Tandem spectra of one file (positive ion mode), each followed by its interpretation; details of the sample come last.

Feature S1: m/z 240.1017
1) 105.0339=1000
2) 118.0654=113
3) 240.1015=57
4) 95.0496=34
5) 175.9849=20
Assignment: Likely formula C15H13NO2 ([M+H]+, ion C15H14NO2+). Estimated probability 0.89. CE 27.5.
Peak formulas, by exact mass: 105.0339: C7H5O+; 118.0654: C8H8N+; 240.1015: C15H14NO2+ precursor

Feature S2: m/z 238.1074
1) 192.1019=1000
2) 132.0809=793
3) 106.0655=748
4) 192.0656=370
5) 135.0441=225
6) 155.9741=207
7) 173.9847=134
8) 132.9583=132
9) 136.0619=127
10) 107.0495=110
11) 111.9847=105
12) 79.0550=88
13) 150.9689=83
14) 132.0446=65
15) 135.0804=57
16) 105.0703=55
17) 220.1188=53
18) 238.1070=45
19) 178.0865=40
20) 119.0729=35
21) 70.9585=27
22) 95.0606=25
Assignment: Likely formula C12H15NO4 ([M+H]+, ion C12H16NO4+). Estimated probability 0.95. CE 27.5.
Peak formulas, by exact mass: 79.0550: C6H7+; 105.0703: C8H9+; 106.0655: C7H8N+; 107.0495: C7H7O+; 132.0446: C8H6NO+; 132.0809: C9H10N+; 135.0441: C8H7O2+; 135.0804: C9H11O+; 178.0865: C10H12NO2+ (loss of C2H4O2); 192.0656: C10H10NO3+ (loss of C2H6O); 192.1019: C11H14NO2+ (loss of CH2O2); 238.1070: C12H16NO4+ precursor

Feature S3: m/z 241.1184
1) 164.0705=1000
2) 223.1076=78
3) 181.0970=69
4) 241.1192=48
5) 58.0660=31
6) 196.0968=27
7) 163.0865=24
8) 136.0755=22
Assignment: Composition C11H17N2O4+; not identified further. Estimated probability 0.99. CE 27.5.
Peak formulas, by exact mass: 164.0705: C9H10NO2+ (loss of C2H7NO2); 181.0970: C9H13N2O2+ (loss of C2H4O2); 223.1076: C11H15N2O3+ (loss of H2O); 241.1192: C11H17N2O4+ precursor

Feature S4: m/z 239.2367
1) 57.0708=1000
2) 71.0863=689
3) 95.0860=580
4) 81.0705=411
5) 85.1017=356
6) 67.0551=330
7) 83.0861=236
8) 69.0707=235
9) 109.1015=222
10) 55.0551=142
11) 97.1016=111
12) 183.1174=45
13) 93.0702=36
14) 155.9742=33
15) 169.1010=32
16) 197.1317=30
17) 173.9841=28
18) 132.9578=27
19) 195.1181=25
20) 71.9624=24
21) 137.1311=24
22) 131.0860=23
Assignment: Composition C16H31O+; not identified further. Estimated probability 1.00. CE 27.5.
Peak formulas, by exact mass: 55.0551: C4H7+; 57.0708: C4H9+; 67.0551: C5H7+; 69.0707: C5H9+; 71.0863: C5H11+; 81.0705: C6H9+; 83.0861: C6H11+; 85.1017: C6H13+; 95.0860: C7H11+; 97.1016: C7H13+; 109.1015: C8H13+

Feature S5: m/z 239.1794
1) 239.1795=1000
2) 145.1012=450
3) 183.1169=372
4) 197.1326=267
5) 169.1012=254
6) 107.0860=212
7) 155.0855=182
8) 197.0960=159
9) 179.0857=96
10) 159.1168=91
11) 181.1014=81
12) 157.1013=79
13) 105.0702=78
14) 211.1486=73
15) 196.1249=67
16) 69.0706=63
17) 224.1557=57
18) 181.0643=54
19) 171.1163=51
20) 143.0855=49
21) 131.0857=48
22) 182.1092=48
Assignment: Composition C18H23+; not identified further. Estimated probability 0.99. CE 27.5.
Peak formulas, by exact mass: 69.0706: C5H9+; 105.0702: C8H9+; 107.0860: C8H11+; 131.0857: C10H11+; 143.0855: C11H11+ (loss of C7H12); 145.1012: C11H13+ (loss of C7H10); 155.0855: C12H11+ (loss of C6H12); 157.1013: C12H13+ (loss of C6H10); 159.1168: C12H15+ (loss of C6H8); 169.1012: C13H13+ (loss of C5H10); 171.1163: C13H15+ (loss of C5H8); 181.1014: C14H13+ (loss of C4H10); 182.1092: C14H14+•; 183.1169: C14H15+ (loss of C4H8); 196.1249: C15H16+•; 197.1326: C15H17+ (loss of C3H6); 211.1486: C16H19+ (loss of C2H4); 224.1557: C17H20+•; 239.1795: C18H23+ precursor

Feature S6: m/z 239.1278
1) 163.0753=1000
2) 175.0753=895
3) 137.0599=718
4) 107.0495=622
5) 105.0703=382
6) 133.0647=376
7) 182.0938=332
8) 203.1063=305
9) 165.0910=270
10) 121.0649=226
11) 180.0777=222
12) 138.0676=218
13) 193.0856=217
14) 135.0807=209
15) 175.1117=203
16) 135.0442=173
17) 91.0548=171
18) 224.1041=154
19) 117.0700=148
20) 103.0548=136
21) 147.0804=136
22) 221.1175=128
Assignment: Likely formula C13H18O4 ([M+H]+, ion C13H19O4+). Estimated probability 0.99. CE 27.5.
Structure candidates for C13H18O4 [M+H]+, most likely first: 3-[3-methoxy-4-(oxiran-2-ylmethoxy)phenyl]propan-1-ol, COc1cc(CCCO)ccc1OCC1CO1: 18%; not listed: 82%
Peak formulas, by exact mass: 91.0548: C7H7+; 103.0548: C8H7+; 105.0703: C8H9+; 107.0495: C7H7O+; 117.0700: C9H9+; 121.0649: C8H9O+; 133.0647: C9H9O+; 135.0442: C8H7O2+; 135.0807: C9H11O+; 137.0599: C8H9O2+; 138.0676: C8H10O2+•; 147.0804: C10H11O+ (loss of C3H8O3); 163.0753: C10H11O2+ (loss of C3H8O2); 165.0910: C10H13O2+ (loss of C3H6O2); 175.0753: C11H11O2+ (loss of C2H8O2); 175.1117: C12H15O+ (loss of CH2O2 + H2O); 180.0777: C10H12O3+•; 182.0938: C10H14O3+•; 193.0856: C11H13O3+ (loss of C2H6O); 203.1063: C13H15O2+ (loss of 2 H2O); 221.1175: C13H17O3+ (loss of H2O); 224.1041: C12H16O4+•

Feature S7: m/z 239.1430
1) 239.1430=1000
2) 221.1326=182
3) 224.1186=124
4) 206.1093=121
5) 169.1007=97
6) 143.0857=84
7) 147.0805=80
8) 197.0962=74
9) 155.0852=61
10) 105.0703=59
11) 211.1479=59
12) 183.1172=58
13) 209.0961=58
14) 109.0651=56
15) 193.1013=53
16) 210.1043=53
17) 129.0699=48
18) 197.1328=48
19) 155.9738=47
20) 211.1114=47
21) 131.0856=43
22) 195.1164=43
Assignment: Composition C17H19O+; not identified further. Estimated probability 1.00. CE 27.5.
Peak formulas, by exact mass: 105.0703: C8H9+; 109.0651: C7H9O+; 129.0699: C10H9+; 131.0856: C10H11+; 143.0857: C11H11+ (loss of C6H8O); 147.0805: C10H11O+ (loss of C7H8); 155.0852: C12H11+ (loss of C5H8O); 169.1007: C13H13+ (loss of C4H6O); 183.1172: C14H15+ (loss of C3H4O); 193.1013: C15H13+ (loss of C2H6O); 195.1164: C15H15+ (loss of C2H4O); 197.0962: C14H13O+ (loss of C3H6); 197.1328: C15H17+ (loss of C2H2O); 206.1093: C16H14+•; 209.0961: C15H13O+ (loss of C2H6); 210.1043: C15H14O+•; 211.1114: C15H15O+ (loss of C2H4); 211.1479: C16H19+ (loss of CO); 221.1326: C17H17+ (loss of H2O); 239.1430: C17H19O+ precursor

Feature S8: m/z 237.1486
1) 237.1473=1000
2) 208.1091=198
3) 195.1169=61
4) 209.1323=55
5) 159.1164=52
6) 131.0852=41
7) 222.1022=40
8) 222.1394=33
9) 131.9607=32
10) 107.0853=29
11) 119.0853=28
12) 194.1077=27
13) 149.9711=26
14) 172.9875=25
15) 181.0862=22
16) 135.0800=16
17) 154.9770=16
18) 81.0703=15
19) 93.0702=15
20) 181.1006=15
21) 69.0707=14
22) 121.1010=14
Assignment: Composition C14H21O3+; not identified further. Estimated probability 0.98. CE 27.5.
Peak formulas, by exact mass: 69.0707: C5H9+; 81.0703: C6H9+; 93.0702: C7H9+; 107.0853: C8H11+; 119.0853: C9H11+; 121.1010: C9H13+; 131.0852: C10H11+; 135.0800: C9H11O+; 159.1164: C12H15+ (loss of C2H6O3); 181.0862: C10H13O3+ (loss of C4H8); 208.1091: C12H16O3+•; 237.1473: C14H21O3+ precursor

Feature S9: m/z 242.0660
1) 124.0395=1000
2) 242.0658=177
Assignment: Likely formula C10H11NO6 ([M+H]+, ion C10H12NO6+). Estimated probability 0.91. CE 27.5.
Peak formulas, by exact mass: 124.0395: C6H6NO2+; 242.0658: C10H12NO6+ precursor

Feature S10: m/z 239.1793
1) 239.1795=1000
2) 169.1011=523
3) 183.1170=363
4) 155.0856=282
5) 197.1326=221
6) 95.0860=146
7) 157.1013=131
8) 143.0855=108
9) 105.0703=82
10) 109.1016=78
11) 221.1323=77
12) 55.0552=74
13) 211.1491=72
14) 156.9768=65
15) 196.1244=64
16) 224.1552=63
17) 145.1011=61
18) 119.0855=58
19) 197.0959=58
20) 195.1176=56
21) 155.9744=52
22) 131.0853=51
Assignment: Tentative composition C18H23+. Estimated probability 0.77. CE 27.5.
Peak formulas, by exact mass: 55.0552: C4H7+; 95.0860: C7H11+; 105.0703: C8H9+; 109.1016: C8H13+; 119.0855: C9H11+; 131.0853: C10H11+; 143.0855: C11H11+ (loss of C7H12); 145.1011: C11H13+ (loss of C7H10); 155.0856: C12H11+ (loss of C6H12); 157.1013: C12H13+ (loss of C6H10); 169.1011: C13H13+ (loss of C5H10); 183.1170: C14H15+ (loss of C4H8); 195.1176: C15H15+ (loss of C3H8); 196.1244: C15H16+•; 197.1326: C15H17+ (loss of C3H6); 211.1491: C16H19+ (loss of C2H4); 224.1552: C17H20+•; 239.1795: C18H23+ precursor

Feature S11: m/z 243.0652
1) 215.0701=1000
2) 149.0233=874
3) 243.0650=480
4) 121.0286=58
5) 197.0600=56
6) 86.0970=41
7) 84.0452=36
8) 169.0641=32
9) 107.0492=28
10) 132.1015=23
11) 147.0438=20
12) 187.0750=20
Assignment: Likely formula C14H10O4 ([M+H]+, ion C14H11O4+). Estimated probability 0.87. CE 27.5.
Structure candidates for C14H10O4 [M+H]+, most likely first: 6-hydroxy-3-(4-hydroxyphenyl)-3H-1-benzofuran-2-one, O=C1Oc2cc(O)ccc2C1c1ccc(O)cc1: 22%; not listed: 78%
Peak formulas, by exact mass: 121.0286: C7H5O2+; 149.0233: C8H5O3+ (loss of C6H6O); 197.0600: C13H9O2+ (loss of CH2O2); 215.0701: C13H11O3+ (loss of CO); 243.0650: C14H11O4+ precursor

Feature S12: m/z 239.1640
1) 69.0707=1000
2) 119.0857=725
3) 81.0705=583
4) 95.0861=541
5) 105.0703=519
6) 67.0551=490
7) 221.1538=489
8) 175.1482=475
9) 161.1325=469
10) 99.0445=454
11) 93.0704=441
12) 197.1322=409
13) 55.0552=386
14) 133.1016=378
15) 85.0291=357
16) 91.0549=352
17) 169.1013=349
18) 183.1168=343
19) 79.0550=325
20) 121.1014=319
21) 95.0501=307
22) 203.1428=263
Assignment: Composition C14H23O3+; not identified further. Estimated probability 1.00. CE 27.5.
Peak formulas, by exact mass: 55.0552: C4H7+; 67.0551: C5H7+; 69.0707: C5H9+; 79.0550: C6H7+; 81.0705: C6H9+; 85.0291: C4H5O2+; 91.0549: C7H7+; 93.0704: C7H9+; 95.0501: C6H7O+; 95.0861: C7H11+; 99.0445: C5H7O2+; 105.0703: C8H9+; 119.0857: C9H11+; 121.1014: C9H13+; 133.1016: C10H13+; 161.1325: C12H17+ (loss of C2H6O3); 169.1013: C13H13+ (loss of CH10O3); 175.1482: C13H19+ (loss of CH2O2 + H2O); 203.1428: C14H19O+ (loss of 2 H2O); 221.1538: C14H21O2+ (loss of H2O)

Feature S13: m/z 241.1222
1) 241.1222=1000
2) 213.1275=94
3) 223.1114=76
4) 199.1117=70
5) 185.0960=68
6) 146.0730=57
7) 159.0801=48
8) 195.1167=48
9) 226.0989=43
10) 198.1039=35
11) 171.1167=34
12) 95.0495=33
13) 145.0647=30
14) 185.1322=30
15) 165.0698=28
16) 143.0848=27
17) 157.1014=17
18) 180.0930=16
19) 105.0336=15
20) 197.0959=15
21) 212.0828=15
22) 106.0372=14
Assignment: Composition C16H17O2+; not identified further. Estimated probability 0.99. CE 27.5.
Peak formulas, by exact mass: 95.0495: C6H7O+; 105.0336: C7H5O+; 143.0848: C11H11+ (loss of C5H6O2); 145.0647: C10H9O+ (loss of C6H8O); 146.0730: C10H10O+•; 157.1014: C12H13+ (loss of C4H4O2); 159.0801: C11H11O+ (loss of C5H6O); 165.0698: C13H9+ (loss of C3H8O2); 171.1167: C13H15+ (loss of C3H2O2); 180.0930: C14H12+•; 185.0960: C13H13O+ (loss of C3H4O); 185.1322: C14H17+ (loss of C2O2); 195.1167: C15H15+ (loss of CH2O2); 197.0959: C14H13O+ (loss of C2H4O); 198.1039: C14H14O+•; 199.1117: C14H15O+ (loss of C2H2O); 212.0828: C14H12O2+•; 213.1275: C15H17O+ (loss of CO); 223.1114: C16H15O+ (loss of H2O); 226.0989: C15H14O2+•; 241.1222: C16H17O2+ precursor

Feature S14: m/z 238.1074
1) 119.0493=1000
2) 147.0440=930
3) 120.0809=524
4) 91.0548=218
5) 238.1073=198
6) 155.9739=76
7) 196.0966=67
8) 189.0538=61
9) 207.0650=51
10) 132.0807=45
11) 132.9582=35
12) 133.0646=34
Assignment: Composition C12H16NO4+; not identified further. Estimated probability 0.98. CE 27.5.
Peak formulas, by exact mass: 91.0548: C7H7+; 119.0493: C8H7O+; 120.0809: C8H10N+; 132.0807: C9H10N+; 147.0440: C9H7O2+ (loss of C3H9NO2); 189.0538: C11H9O3+ (loss of CH7NO); 196.0966: C10H14NO3+ (loss of C2H2O); 207.0650: C11H11O4+ (loss of CH5N); 238.1073: C12H16NO4+ precursor

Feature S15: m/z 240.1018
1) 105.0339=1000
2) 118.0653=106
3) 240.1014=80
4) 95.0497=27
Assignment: Likely formula C15H13NO2 ([M+H]+, ion C15H14NO2+). Estimated probability 0.89. CE 27.5.
Peak formulas, by exact mass: 105.0339: C7H5O+; 118.0653: C8H8N+; 240.1014: C15H14NO2+ precursor

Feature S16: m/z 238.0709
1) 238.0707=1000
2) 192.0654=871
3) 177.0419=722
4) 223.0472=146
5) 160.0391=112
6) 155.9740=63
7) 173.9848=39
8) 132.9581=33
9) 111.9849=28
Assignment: Likely formula C11H11NO5 ([M+H]+, ion C11H12NO5+). Estimated probability 0.95. CE 27.5.
Structure candidates for C11H11NO5 [M+H]+, most likely first: COc1c(O)cc2c(c1O)C=NC(C(=O)O)C2: 35%; COc1cc2c(cc1O)C(=O)NC(C(=O)O)C2: 9%; not listed: 56%
Peak formulas, by exact mass: 160.0391: C9H6NO2+ (loss of C2H6O3); 177.0419: C9H7NO3+•; 192.0654: C10H10NO3+ (loss of CH2O2); 223.0472: C10H9NO5+•; 238.0707: C11H12NO5+ precursor

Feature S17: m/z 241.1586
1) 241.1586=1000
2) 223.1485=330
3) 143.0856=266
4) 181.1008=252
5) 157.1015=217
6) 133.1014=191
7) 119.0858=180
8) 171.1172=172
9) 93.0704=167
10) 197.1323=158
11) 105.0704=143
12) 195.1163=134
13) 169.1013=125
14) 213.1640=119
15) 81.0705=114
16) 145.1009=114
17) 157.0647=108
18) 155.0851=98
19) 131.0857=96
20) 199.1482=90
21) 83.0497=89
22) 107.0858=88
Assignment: Composition C17H21O+; not identified further. Estimated probability 0.99. CE 27.5.
Peak formulas, by exact mass: 81.0705: C6H9+; 83.0497: C5H7O+; 93.0704: C7H9+; 105.0704: C8H9+; 107.0858: C8H11+; 119.0858: C9H11+; 131.0857: C10H11+; 133.1014: C10H13+; 143.0856: C11H11+ (loss of C6H10O); 145.1009: C11H13+ (loss of C6H8O); 155.0851: C12H11+ (loss of C5H10O); 157.0647: C11H9O+ (loss of C6H12); 157.1015: C12H13+ (loss of C5H8O); 169.1013: C13H13+ (loss of C4H8O); 171.1172: C13H15+ (loss of C4H6O); 181.1008: C14H13+ (loss of C3H8O); 195.1163: C15H15+ (loss of C2H6O); 197.1323: C15H17+ (loss of C2H4O); 199.1482: C15H19+ (loss of C2H2O); 213.1640: C16H21+ (loss of CO); 223.1485: C17H19+ (loss of H2O); 241.1586: C17H21O+ precursor

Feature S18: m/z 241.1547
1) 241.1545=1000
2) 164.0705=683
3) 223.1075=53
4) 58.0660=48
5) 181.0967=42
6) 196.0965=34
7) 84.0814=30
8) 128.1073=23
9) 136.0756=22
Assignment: Composition C12H21N2O3+; not identified further. Estimated probability 0.99. CE 27.5.
Peak formulas, by exact mass: 58.0660: C3H8N+; 84.0814: C5H10N+; 164.0705: C9H10NO2+ (loss of C3H11NO); 181.0967: C9H13N2O2+ (loss of C3H8O); 196.0965: C10H14NO3+ (loss of C2H7N); 241.1545: C12H21N2O3+ precursor

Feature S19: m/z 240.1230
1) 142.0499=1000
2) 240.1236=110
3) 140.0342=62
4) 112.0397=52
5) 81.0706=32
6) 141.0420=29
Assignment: Dihydroisoflavipucine, C12H17NO4, [M+H]+, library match (level 2). SMILES Cc1cc2c(c(=O)[nH]1)OC(C(O)CC(C)C)O2. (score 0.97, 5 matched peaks). CE 27.5.
Peak formulas, by exact mass: 81.0706: C6H9+; 112.0397: C5H6NO2+; 140.0342: C6H6NO3+; 142.0499: C6H8NO3+ (loss of C6H10O); 240.1236: C12H18NO4+ precursor

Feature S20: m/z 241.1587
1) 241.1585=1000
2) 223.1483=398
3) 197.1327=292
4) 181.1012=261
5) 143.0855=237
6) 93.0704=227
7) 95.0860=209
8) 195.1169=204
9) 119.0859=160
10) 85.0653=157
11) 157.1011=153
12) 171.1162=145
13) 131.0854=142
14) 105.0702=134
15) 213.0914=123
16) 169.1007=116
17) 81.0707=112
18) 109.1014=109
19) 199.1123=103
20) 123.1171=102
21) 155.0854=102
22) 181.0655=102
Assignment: Composition C17H21O+; not identified further. Estimated probability 0.99. CE 27.5.
Peak formulas, by exact mass: 81.0707: C6H9+; 85.0653: C5H9O+; 93.0704: C7H9+; 95.0860: C7H11+; 105.0702: C8H9+; 109.1014: C8H13+; 119.0859: C9H11+; 123.1171: C9H15+; 131.0854: C10H11+; 143.0855: C11H11+ (loss of C6H10O); 155.0854: C12H11+ (loss of C5H10O); 157.1011: C12H13+ (loss of C5H8O); 169.1007: C13H13+ (loss of C4H8O); 171.1162: C13H15+ (loss of C4H6O); 181.1012: C14H13+ (loss of C3H8O); 195.1169: C15H15+ (loss of C2H6O); 197.1327: C15H17+ (loss of C2H4O); 199.1123: C14H15O+ (loss of C3H6); 223.1483: C17H19+ (loss of H2O); 241.1585: C17H21O+ precursor

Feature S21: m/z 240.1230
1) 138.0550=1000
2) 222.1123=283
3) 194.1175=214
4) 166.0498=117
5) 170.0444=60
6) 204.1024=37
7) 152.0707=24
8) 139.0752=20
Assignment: Likely formula C12H17NO4 ([M+H]+, ion C12H18NO4+). Estimated probability 0.98. CE 27.5.
Peak formulas, by exact mass: 138.0550: C7H8NO2+; 166.0498: C8H8NO3+ (loss of C4H10O); 170.0444: C7H8NO4+ (loss of C5H10); 194.1175: C11H16NO2+ (loss of CH2O2); 222.1123: C12H16NO3+ (loss of H2O)

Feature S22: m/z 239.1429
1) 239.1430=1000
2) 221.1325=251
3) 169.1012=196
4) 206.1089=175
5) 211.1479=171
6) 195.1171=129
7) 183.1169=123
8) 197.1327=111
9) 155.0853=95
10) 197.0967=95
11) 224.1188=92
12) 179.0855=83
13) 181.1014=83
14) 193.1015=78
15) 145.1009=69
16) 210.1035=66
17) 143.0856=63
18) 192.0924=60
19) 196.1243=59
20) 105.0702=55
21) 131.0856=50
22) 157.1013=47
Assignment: Composition C17H19O+; not identified further. Estimated probability 0.99. CE 27.5.
Peak formulas, by exact mass: 105.0702: C8H9+; 131.0856: C10H11+; 143.0856: C11H11+ (loss of C6H8O); 145.1009: C11H13+ (loss of C6H6O); 155.0853: C12H11+ (loss of C5H8O); 157.1013: C12H13+ (loss of C5H6O); 169.1012: C13H13+ (loss of C4H6O); 179.0855: C14H11+ (loss of C3H8O); 181.1014: C14H13+ (loss of C3H6O); 183.1169: C14H15+ (loss of C3H4O); 193.1015: C15H13+ (loss of C2H6O); 195.1171: C15H15+ (loss of C2H4O); 196.1243: C15H16+•; 197.0967: C14H13O+ (loss of C3H6); 197.1327: C15H17+ (loss of C2H2O); 206.1089: C16H14+•; 210.1035: C15H14O+•; 211.1479: C16H19+ (loss of CO); 221.1325: C17H17+ (loss of H2O); 224.1188: C16H16O+•; 239.1430: C17H19O+ precursor

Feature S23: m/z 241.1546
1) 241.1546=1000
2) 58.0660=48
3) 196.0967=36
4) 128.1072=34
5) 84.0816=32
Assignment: Composition C12H21N2O3+; not identified further. Estimated probability 1.00. CE 27.5.
Structure candidates, most likely first: N,N-dimethyl-prolyl-proline, C[N+]1(C)CCCC1C(=O)N1CCCC1C(=O)O as [M]+: 30%; CN(C)CCC=CC(=O)N1CCCC1C(=O)O as [M+H]+ (in silico): 3%; not listed: 67%
Peak formulas, by exact mass: 58.0660: C3H8N+; 84.0816: C5H10N+; 128.1072: C7H14NO+; 196.0967: C10H14NO3+ (loss of C2H7N); 241.1546: C12H21N2O3+ precursor

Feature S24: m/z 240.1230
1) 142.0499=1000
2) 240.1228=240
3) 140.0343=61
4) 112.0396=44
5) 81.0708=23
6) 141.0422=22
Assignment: [M+H]+ of Dihydroisoflavipucine (C12H17NO4); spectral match. Cc1cc2c(c(=O)[nH]1)OC(C(O)CC(C)C)O2. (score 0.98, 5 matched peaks). CE 27.5.
Peak formulas, by exact mass: 81.0708: C6H9+; 112.0396: C5H6NO2+; 140.0343: C6H6NO3+; 142.0499: C6H8NO3+ (loss of C6H10O); 240.1228: C12H18NO4+ precursor

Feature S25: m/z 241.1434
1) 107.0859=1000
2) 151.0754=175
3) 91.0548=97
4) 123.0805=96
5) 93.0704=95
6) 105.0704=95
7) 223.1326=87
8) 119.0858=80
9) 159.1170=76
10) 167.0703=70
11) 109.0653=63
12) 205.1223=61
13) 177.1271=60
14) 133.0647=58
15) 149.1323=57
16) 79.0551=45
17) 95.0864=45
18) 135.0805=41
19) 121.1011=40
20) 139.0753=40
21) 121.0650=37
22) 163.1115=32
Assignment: Likely formula C13H20O4 ([M+H]+, ion C13H21O4+). Estimated probability 0.92. CE 27.5.
Peak formulas, by exact mass: 79.0551: C6H7+; 91.0548: C7H7+; 93.0704: C7H9+; 95.0864: C7H11+; 105.0704: C8H9+; 107.0859: C8H11+; 109.0653: C7H9O+; 119.0858: C9H11+; 121.1011: C9H13+; 123.0805: C8H11O+; 135.0805: C9H11O+; 139.0753: C8H11O2+; 149.1323: C11H17+ (loss of C2H4O4); 151.0754: C9H11O2+ (loss of C4H10O2); 159.1170: C12H15+ (loss of CH6O4); 167.0703: C9H11O3+ (loss of C4H10O); 177.1271: C12H17O+ (loss of CH2O2 + H2O); 205.1223: C13H17O2+ (loss of 2 H2O); 223.1326: C13H19O3+ (loss of H2O)

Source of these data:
Species named by the depositors: Taxus wallichiana var. chinensis
MS platform: Q Exactive
Study: Reference metabolome of Taxus wallichiana var. chinensis, several tissues, redundant spectra removed
